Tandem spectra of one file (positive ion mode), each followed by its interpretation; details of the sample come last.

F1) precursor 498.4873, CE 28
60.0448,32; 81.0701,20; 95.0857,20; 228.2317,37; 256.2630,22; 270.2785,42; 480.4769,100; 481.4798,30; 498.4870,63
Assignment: Likely formula C31H63NO3 ([M+H]+, ion C31H64NO3+). Class: Sphingolipids.
Peaks:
- 60.0448: C2H6NO+
- 81.0701: C6H9+
- 95.0857: C7H11+
- 228.2317: C14H30NO+
- 256.2630: C16H34NO+
- 270.2785: C17H36NO+
- 480.4769: C31H62NO2+ loss of H2O
- 498.4870: precursor

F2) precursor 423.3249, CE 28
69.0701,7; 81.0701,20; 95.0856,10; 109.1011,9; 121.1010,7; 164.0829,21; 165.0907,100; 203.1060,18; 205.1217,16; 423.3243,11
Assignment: Composition C29H43O2+; not identified further. Class: Prenol lipids.
Peaks:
- 69.0701: C5H9+
- 81.0701: C6H9+
- 95.0856: C7H11+
- 109.1011: C8H13+
- 121.1010: C9H13+
- 164.0829: C10H12O2+•
- 165.0907: C10H13O2+
- 203.1060: C13H15O2+
- 205.1217: C13H17O2+
- 423.3243: precursor

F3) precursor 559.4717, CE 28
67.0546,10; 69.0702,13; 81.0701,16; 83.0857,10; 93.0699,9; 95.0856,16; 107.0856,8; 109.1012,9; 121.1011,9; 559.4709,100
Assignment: Tentative composition C36H63O4+.
Peaks:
- 67.0546: C5H7+
- 69.0702: C5H9+
- 81.0701: C6H9+
- 83.0857: C6H11+
- 93.0699: C7H9+
- 95.0856: C7H11+
- 107.0856: C8H11+
- 109.1012: C8H13+
- 121.1011: C9H13+
- 559.4709: precursor

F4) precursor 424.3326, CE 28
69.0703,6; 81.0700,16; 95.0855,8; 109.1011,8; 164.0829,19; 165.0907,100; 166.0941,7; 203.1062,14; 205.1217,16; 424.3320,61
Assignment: The ion is best explained as C29H44O2+.
Peaks:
- 69.0703: C5H9+
- 81.0700: C6H9+
- 95.0855: C7H11+
- 109.1011: C8H13+
- 164.0829: C10H12O2+•
- 165.0907: C10H13O2+
- 203.1062: C13H15O2+
- 205.1217: C13H17O2+
- 424.3320: precursor

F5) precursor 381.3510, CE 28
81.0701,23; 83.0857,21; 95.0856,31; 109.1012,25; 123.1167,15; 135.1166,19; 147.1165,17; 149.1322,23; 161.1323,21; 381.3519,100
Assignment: Composition C28H45+; not identified further. Class: Steroids and steroid derivatives.
Peaks:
- 81.0701: C6H9+
- 83.0857: C6H11+
- 95.0856: C7H11+
- 109.1012: C8H13+
- 123.1167: C9H15+
- 135.1166: C10H15+
- 147.1165: C11H15+
- 149.1322: C11H17+
- 161.1323: C12H17+
- 381.3519: precursor

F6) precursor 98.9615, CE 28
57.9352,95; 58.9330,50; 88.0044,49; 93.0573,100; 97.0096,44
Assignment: Not annotated.

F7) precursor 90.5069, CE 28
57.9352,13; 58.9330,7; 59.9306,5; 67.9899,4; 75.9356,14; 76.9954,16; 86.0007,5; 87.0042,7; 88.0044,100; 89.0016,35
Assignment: No confident match or formula.

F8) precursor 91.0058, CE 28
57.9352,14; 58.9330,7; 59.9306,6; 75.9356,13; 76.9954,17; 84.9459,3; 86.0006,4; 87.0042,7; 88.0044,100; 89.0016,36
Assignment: Unassigned.

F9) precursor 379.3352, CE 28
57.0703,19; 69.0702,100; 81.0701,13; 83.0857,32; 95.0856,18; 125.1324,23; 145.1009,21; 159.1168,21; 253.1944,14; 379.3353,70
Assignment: Composition C28H43+; not identified further. Class: Steroids and steroid derivatives.
Peaks:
- 57.0703: C4H9+
- 69.0702: C5H9+
- 81.0701: C6H9+
- 83.0857: C6H11+
- 95.0856: C7H11+
- 125.1324: C9H17+
- 145.1009: C11H13+
- 159.1168: C12H15+
- 253.1944: C19H25+
- 379.3353: precursor
Possible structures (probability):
- Ergosterol, CC(C)C(C)C=CC(C)C1CCC2C3=CC=C4CC(O)CCC4(C)C3CCC21C as [M+H-H2O]+: 26%
- CC(C)C(C)C=CC(C)C1CCC2C3C(O)C=C4CC(O)CCC4(C)C3CCC12C as [M+H-2H2O]+: 8%
- CC1=C(C=CC2=CCCC3(C)C2CCC3C(C)C=CC(C)C(C)C)CC(O)CC1 as [M+H-H2O]+: 4%
- ergosta-7,22-diene-3beta,6beta-diol, CC(C)C(C)C=CC(C)C1CCC2C3=CC(O)C4CC(O)CCC4(C)C3CCC21C as [M+H-2H2O]+: 3%
- something else: 59%

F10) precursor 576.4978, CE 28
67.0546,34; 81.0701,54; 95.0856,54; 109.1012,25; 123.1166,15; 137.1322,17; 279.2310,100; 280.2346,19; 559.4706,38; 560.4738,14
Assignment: Likely formula C36H62O4 ([M+NH4]+, ion C36H66NO4+).
Peaks:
- 67.0546: C5H7+
- 81.0701: C6H9+
- 95.0856: C7H11+
- 109.1012: C8H13+
- 123.1166: C9H15+
- 137.1322: C10H17+
- 279.2310: C18H31O2+
- 559.4706: C36H63O4+ loss of NH3
Possible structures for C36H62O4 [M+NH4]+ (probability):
- CCCCCC=CCC=CCCCCCCCC(=O)OC(C=CC=CCCCCCCCC(=O)O)CCCCC: 7%
- CCCCCC=CCC=CCCCCCCCC(=O)OC(CCCCCCC=CCC=CCCCCC)C(=O)O: 6%
- something else: 87%

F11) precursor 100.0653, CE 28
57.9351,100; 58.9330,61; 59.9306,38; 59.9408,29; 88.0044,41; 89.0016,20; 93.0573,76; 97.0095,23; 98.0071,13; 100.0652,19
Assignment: No confident match or formula.

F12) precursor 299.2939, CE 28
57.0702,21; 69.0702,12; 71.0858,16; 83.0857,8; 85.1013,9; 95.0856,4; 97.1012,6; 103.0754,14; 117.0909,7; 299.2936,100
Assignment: Likely formula C19H38O2 ([M+H]+, ion C19H39O2+).
Peaks:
- 57.0702: C4H9+
- 69.0702: C5H9+
- 71.0858: C5H11+
- 83.0857: C6H11+
- 85.1013: C6H13+
- 95.0856: C7H11+
- 97.1012: C7H13+
- 103.0754: C5H11O2+
- 117.0909: C6H13O2+
- 299.2936: precursor

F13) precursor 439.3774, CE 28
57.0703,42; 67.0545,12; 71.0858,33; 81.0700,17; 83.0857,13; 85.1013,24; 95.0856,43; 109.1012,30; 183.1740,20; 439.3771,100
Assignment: Likely formula C27H52O5 ([M+H-H2O]+, ion C27H51O4+).
Peaks:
- 57.0703: C4H9+
- 67.0545: C5H7+
- 71.0858: C5H11+
- 81.0700: C6H9+
- 83.0857: C6H11+
- 85.1013: C6H13+
- 95.0856: C7H11+
- 109.1012: C8H13+
- 183.1740: C12H23O+
- 439.3771: precursor

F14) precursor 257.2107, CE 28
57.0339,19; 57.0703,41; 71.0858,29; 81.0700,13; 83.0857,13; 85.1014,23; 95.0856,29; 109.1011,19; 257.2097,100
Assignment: MG 12:0, C15H30O4, [M+H-H2O]+ (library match). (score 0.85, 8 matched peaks).
Peaks:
- 57.0339: C3H5O+
- 57.0703: C4H9+
- 71.0858: C5H11+
- 81.0700: C6H9+
- 83.0857: C6H11+
- 85.1014: C6H13+
- 95.0856: C7H11+
- 109.1011: C8H13+
- 257.2097: precursor

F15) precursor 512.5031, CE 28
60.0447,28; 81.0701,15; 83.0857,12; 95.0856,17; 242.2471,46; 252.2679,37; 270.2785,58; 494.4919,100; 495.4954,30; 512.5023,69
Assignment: Likely formula C32H65NO3 ([M+H]+, ion C32H66NO3+).
Peaks:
- 60.0447: C2H6NO+
- 81.0701: C6H9+
- 83.0857: C6H11+
- 95.0856: C7H11+
- 242.2471: C15H32NO+
- 252.2679: C17H34N+
- 270.2785: C17H36NO+
- 494.4919: C32H64NO2+ loss of H2O
- 512.5023: precursor

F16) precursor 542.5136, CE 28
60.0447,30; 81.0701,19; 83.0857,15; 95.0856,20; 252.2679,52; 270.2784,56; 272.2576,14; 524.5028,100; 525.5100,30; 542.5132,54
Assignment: Likely formula C33H67NO4 ([M+H]+, ion C33H68NO4+).
Peaks:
- 60.0447: C2H6NO+
- 81.0701: C6H9+
- 83.0857: C6H11+
- 95.0856: C7H11+
- 252.2679: C17H34N+
- 270.2784: C17H36NO+
- 272.2576: C16H34NO2+
- 524.5028: C33H66NO3+ loss of H2O
- 542.5132: precursor

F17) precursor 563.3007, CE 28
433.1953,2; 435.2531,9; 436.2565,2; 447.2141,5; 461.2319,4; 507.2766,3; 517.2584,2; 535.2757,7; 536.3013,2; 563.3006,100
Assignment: Not annotated.

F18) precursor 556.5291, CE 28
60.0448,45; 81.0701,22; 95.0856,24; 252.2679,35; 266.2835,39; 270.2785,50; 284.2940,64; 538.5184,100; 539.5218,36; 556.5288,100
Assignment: Likely formula C34H69NO4 ([M+H]+, ion C34H70NO4+). Class: Sphingolipids.
Peaks:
- 60.0448: C2H6NO+
- 81.0701: C6H9+
- 95.0856: C7H11+
- 252.2679: C17H34N+
- 266.2835: C18H36N+
- 270.2785: C17H36NO+
- 284.2940: C18H38NO+
- 538.5184: C34H68NO3+ loss of H2O
- 556.5288: precursor

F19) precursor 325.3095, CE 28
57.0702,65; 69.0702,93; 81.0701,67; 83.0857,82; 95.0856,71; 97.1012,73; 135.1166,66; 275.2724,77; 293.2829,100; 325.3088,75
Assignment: Composition C21H41O2+; not identified further.
Peaks:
- 57.0702: C4H9+
- 69.0702: C5H9+
- 81.0701: C6H9+
- 83.0857: C6H11+
- 95.0856: C7H11+
- 97.1012: C7H13+
- 135.1166: C10H15+
- 275.2724: C20H35+ loss of CH6O2
- 293.2829: C20H37O+ loss of CH4O
- 325.3088: precursor

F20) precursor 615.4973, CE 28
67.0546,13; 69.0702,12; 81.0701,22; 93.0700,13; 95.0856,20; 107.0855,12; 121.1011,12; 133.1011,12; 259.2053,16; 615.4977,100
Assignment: Composition C39H67O5+; not identified further.
Peaks:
- 67.0546: C5H7+
- 69.0702: C5H9+
- 81.0701: C6H9+
- 93.0700: C7H9+
- 95.0856: C7H11+
- 107.0855: C8H11+
- 121.1011: C9H13+
- 133.1011: C10H13+
- 259.2053: C18H27O+
- 615.4977: precursor

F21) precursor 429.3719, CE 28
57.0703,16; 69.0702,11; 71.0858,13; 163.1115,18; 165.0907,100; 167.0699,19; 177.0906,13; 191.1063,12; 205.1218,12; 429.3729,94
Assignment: Composition C29H49O2+; not identified further.
Peaks:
- 57.0703: C4H9+
- 69.0702: C5H9+
- 71.0858: C5H11+
- 163.1115: C11H15O+
- 165.0907: C10H13O2+
- 177.0906: C11H13O2+
- 191.1063: C12H15O2+
- 205.1218: C13H17O2+
- 429.3729: precursor
Possible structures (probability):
- Cc1c(C)c2c(c(C)c1O)C=CC(C)(CCCC(C)CCCC(C)CCCC(C)C)O2 as [M+H]+: 12%
- Tocopherylquinone, CC1=C(C)C(=O)C(CCC(C)(O)CCCC(C)CCCC(C)CCCC(C)C)=C(C)C1=O as [M+H-H2O]+: 9%
- Cc1c(C)c2c(c(C)c1O)CCC(C)(CCCC(C)CCCC(C)CCCC(C)(C)O)O2 as [M+H-H2O]+: 4%
- 13-hydroxy-alpha-tocopherol, Cc1c(C)c2c(c(C)c1O)CCC(C)(CCCC(C)CCCC(C)CCCC(C)CO)O2 as [M+H-H2O]+: 3%
- something else: 72%

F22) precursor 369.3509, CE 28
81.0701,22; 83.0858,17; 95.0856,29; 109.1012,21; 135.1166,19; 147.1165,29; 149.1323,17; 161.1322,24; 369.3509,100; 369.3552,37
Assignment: Composition C27H45+; not identified further.
Peaks:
- 81.0701: C6H9+
- 83.0858: C6H11+
- 95.0856: C7H11+
- 109.1012: C8H13+
- 135.1166: C10H15+
- 147.1165: C11H15+
- 149.1323: C11H17+
- 161.1322: C12H17+
- 369.3509: precursor
- 369.3552: precursor

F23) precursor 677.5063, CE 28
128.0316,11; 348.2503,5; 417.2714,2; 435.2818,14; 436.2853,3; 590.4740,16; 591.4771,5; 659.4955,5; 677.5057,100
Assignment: Likely formula C37H70N2O7 ([M+Na]+, ion C37H70N2NaO7+).
Peaks:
- 128.0316: C3H7NNaO3+
- 348.2503: C19H35NNaO3+
- 417.2714: C22H38N2NaO4+
- 435.2818: C22H40N2NaO5+
- 590.4740: C34H65NNaO5+ loss of C3H5NO2
- 659.4955: C37H68N2NaO6+ loss of H2O
- 677.5057: precursor
Possible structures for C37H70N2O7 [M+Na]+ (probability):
- CC(C)CCCCCCCCCCCC(=O)OC(CCCCCCCCCCCC(C)C)CC(=O)NCC(=O)NC(CO)C(=O)O: 48%
- NAGlySer 15:0/17:0, CCCCCCCCCCCCCCC(=O)OC(CCCCCCCC)CCCCCCCC(=O)NCC(=O)NC(CO)C(=O)O: 7%
- CCCC(C)CCCCCCCCCC(CC(=O)NCC(=O)NC(CO)C(=O)O)OC(=O)CCCCCCCCCCCC(C)C: 5%
- something else: 40%

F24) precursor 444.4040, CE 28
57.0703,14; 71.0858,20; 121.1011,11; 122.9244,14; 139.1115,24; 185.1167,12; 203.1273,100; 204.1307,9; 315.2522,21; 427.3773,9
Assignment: Composition C26H54NO4+; not identified further.
Peaks:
- 57.0703: C4H9+
- 71.0858: C5H11+
- 121.1011: C9H13+
- 139.1115: C9H15O+
- 185.1167: C10H17O3+
- 203.1273: C10H19O4+
- 315.2522: C18H35O4+
- 427.3773: C26H51O4+ loss of NH3

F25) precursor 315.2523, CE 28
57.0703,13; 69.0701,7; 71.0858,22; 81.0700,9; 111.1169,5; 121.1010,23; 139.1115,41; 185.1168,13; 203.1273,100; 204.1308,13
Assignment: Composition C18H35O4+; not identified further. Possibly an in-source product of F24.
Peaks:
- 57.0703: C4H9+
- 69.0701: C5H9+
- 71.0858: C5H11+
- 81.0700: C6H9+
- 111.1169: C8H15+
- 121.1010: C9H13+
- 139.1115: C9H15O+
- 185.1168: C10H17O3+
- 203.1273: C10H19O4+

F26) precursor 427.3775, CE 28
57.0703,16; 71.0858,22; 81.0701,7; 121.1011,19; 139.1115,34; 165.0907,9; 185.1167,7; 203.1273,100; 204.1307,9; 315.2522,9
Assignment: Likely formula C26H50O4 ([M+H]+, ion C26H51O4+). Class: Fatty Acyls.
Peaks:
- 57.0703: C4H9+
- 71.0858: C5H11+
- 81.0701: C6H9+
- 121.1011: C9H13+
- 139.1115: C9H15O+
- 165.0907: C10H13O2+
- 185.1167: C10H17O3+
- 203.1273: C10H19O4+
- 315.2522: C18H35O4+
Possible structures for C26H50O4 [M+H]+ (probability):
- bis (2ethylhexyl) sebacate, CCCCC(CC)COC(=O)CCCCCCCCC(=O)OCC(CC)CCCC: 11%
- Dioctyl sebacate, CCCCCCCCOC(=O)CCCCCCCCC(=O)OCCCCCCCC: 8%
- something else: 81%

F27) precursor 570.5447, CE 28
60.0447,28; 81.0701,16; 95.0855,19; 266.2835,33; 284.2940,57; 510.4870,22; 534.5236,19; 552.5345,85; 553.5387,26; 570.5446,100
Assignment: Likely formula C35H71NO4 ([M+H]+, ion C35H72NO4+).
Peaks:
- 60.0447: C2H6NO+
- 81.0701: C6H9+
- 95.0855: C7H11+
- 266.2835: C18H36N+
- 284.2940: C18H38NO+
- 510.4870: C32H64NO3+ loss of C3H8O
- 534.5236: C35H68NO2+ loss of 2 H2O
- 552.5345: C35H70NO3+ loss of H2O
- 570.5446: precursor

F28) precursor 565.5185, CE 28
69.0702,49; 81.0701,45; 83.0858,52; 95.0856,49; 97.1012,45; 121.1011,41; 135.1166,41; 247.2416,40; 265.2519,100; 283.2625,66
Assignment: Composition C36H69O4+; not identified further.
Peaks:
- 69.0702: C5H9+
- 81.0701: C6H9+
- 83.0858: C6H11+
- 95.0856: C7H11+
- 97.1012: C7H13+
- 121.1011: C9H13+
- 135.1166: C10H15+
- 247.2416: C18H31+
- 265.2519: C18H33O+
- 283.2625: C18H35O2+

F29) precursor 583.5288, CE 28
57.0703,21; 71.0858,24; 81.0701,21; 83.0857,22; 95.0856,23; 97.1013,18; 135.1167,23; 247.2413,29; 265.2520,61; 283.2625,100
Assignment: Tentative composition C36H71O5+.
Peaks:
- 57.0703: C4H9+
- 71.0858: C5H11+
- 81.0701: C6H9+
- 83.0857: C6H11+
- 95.0856: C7H11+
- 97.1013: C7H13+
- 135.1167: C10H15+
- 247.2413: C18H31+
- 265.2520: C18H33O+
- 283.2625: C18H35O2+
Possible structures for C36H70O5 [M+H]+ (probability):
- 12-(12-hydroxyoctadecanoyloxy)octadecanoic acid, CCCCCCC(O)CCCCCCCCCCC(=O)OC(CCCCCC)CCCCCCCCCCC(=O)O: 6%
- 8-hydroxyoctadecanoyl 8-hydroxyoctadecanoate, CCCCCCCCCCC(O)CCCCCCC(=O)OC(=O)CCCCCCC(O)CCCCCCCCCC: 5%
- something else: 89%

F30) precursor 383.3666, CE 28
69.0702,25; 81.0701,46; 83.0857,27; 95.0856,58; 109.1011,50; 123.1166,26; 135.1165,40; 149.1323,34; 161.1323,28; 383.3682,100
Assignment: Composition C28H47+; not identified further.
Peaks:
- 69.0702: C5H9+
- 81.0701: C6H9+
- 83.0857: C6H11+
- 95.0856: C7H11+
- 109.1011: C8H13+
- 123.1166: C9H15+
- 135.1165: C10H15+
- 149.1323: C11H17+
- 161.1323: C12H17+
- 383.3682: precursor
Possible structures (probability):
- Campesterol, CC(C)C(C)CCC(C)C1CCC2C3CC=C4CC(O)CCC4(C)C3CCC12C as [M+H-H2O]+: 26%
- 6alpha-hydroxycampestanol, CC(C)C(C)CCC(C)C1CCC2C3CC(O)C4CC(O)CCC4(C)C3CCC12C as [M+H-2H2O]+: 4%
- something else: 70%

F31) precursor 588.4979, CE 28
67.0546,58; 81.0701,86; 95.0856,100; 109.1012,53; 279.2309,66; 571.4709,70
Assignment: Tentative composition C37H66NO4+.
Peaks:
- 67.0546: C5H7+
- 81.0701: C6H9+
- 95.0856: C7H11+
- 109.1012: C8H13+
- 279.2309: C18H31O2+
- 571.4709: C37H63O4+ loss of NH3

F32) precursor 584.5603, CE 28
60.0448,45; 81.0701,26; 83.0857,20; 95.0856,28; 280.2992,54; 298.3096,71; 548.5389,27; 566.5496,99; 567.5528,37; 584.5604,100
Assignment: Likely formula C36H73NO4 ([M+H]+, ion C36H74NO4+). Class: Sphingolipids.
Peaks:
- 60.0448: C2H6NO+
- 81.0701: C6H9+
- 83.0857: C6H11+
- 95.0856: C7H11+
- 280.2992: C19H38N+
- 298.3096: C19H40NO+
- 548.5389: C36H70NO2+ loss of 2 H2O
- 566.5496: C36H72NO3+ loss of H2O
- 584.5604: precursor

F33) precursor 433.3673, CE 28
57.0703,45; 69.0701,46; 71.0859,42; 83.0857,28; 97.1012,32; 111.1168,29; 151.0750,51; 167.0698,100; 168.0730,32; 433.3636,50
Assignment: Tentative composition C28H49O3+. This ion alone may not settle the call.
Peaks:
- 57.0703: C4H9+
- 69.0701: C5H9+
- 71.0859: C5H11+
- 83.0857: C6H11+
- 97.1012: C7H13+
- 111.1168: C8H15+
- 151.0750: C9H11O2+
- 167.0698: C9H11O3+
- 433.3636: precursor

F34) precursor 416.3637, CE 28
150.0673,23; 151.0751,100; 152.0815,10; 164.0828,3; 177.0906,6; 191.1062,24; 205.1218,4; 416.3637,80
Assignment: Not annotated.

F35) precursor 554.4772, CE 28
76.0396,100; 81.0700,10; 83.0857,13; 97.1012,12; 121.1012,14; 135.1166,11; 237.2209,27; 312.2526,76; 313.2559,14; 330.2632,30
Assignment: Composition C33H64NO5+; not identified further. Class: Carboxylic acids and derivatives.
Peaks:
- 76.0396: C2H6NO2+
- 81.0700: C6H9+
- 83.0857: C6H11+
- 97.1012: C7H13+
- 121.1012: C9H13+
- 135.1166: C10H15+
- 237.2209: C16H29O+
- 312.2526: C18H34NO3+
- 330.2632: C18H36NO4+

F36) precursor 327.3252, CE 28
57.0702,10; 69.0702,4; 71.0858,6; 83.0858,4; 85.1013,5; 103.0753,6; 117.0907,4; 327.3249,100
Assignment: Level 3: related to FA 20:0, with +CH2 (+14.0157 Da). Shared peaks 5, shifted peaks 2. So [M+H]+ of C21H42O2. Likely change: one more CH2 (methylated form or homolog). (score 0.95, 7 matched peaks).
Peaks:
- 57.0702: C4H9+
- 69.0702: C5H9+
- 71.0858: C5H11+
- 83.0858: C6H11+
- 85.1013: C6H13+
- 103.0753: C5H11O2+
- 117.0907: C6H13O2+
- 327.3249: precursor

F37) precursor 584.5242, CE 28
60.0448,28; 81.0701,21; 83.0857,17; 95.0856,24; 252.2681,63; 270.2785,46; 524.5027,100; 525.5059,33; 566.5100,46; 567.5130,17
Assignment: Likely formula C35H69NO5 ([M+H]+, ion C35H70NO5+).
Peaks:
- 60.0448: C2H6NO+
- 81.0701: C6H9+
- 83.0857: C6H11+
- 95.0856: C7H11+
- 252.2681: C17H34N+
- 270.2785: C17H36NO+
- 524.5027: C33H66NO3+ loss of C2H4O2

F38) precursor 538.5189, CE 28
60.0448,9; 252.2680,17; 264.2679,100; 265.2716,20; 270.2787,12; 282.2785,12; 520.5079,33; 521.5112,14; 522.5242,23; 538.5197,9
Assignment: ceramide; Cer 18:1;O2/16:0; C34H67NO3; [M+H]+.
Peaks:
- 60.0448: C2H6NO+
- 252.2680: C17H34N+
- 264.2679: C18H34N+
- 270.2787: C17H36NO+
- 282.2785: C18H36NO+
- 520.5079: C34H66NO2+ loss of H2O
- 538.5197: precursor
